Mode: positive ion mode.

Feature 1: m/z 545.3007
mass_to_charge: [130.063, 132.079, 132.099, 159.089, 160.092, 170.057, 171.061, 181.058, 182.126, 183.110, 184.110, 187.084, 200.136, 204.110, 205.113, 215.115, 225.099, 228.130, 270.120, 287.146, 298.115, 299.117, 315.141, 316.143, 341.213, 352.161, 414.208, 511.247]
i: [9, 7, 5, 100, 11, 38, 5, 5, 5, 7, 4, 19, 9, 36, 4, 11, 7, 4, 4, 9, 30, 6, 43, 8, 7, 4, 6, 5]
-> Not annotated. RT = 218 s

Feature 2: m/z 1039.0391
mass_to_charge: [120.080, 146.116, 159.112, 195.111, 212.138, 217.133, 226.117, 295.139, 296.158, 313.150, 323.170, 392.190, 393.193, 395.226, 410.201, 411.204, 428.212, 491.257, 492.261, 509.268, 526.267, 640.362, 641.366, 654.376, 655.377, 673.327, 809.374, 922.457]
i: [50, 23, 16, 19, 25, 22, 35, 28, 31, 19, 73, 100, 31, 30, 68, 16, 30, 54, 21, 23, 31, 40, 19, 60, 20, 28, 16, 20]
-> Unknown. RT = 301 s

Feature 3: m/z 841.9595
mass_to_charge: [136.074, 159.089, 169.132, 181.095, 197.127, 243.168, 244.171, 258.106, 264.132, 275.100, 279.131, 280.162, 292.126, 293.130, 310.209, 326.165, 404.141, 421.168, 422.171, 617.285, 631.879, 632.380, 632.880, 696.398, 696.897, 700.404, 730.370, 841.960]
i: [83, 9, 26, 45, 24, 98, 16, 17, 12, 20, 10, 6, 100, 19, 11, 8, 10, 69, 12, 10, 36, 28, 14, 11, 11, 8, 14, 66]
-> No confident match or formula. RT = 259 s

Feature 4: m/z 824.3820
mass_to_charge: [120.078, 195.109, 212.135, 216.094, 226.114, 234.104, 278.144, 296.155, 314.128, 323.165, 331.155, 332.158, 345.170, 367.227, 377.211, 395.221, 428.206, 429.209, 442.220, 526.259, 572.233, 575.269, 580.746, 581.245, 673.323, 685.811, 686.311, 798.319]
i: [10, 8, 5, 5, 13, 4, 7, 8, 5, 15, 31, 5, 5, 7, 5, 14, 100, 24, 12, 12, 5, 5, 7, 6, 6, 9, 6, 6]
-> Unknown. RT = 224 s

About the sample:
Sample origin: Mus musculus
Instrument: impact
Preparation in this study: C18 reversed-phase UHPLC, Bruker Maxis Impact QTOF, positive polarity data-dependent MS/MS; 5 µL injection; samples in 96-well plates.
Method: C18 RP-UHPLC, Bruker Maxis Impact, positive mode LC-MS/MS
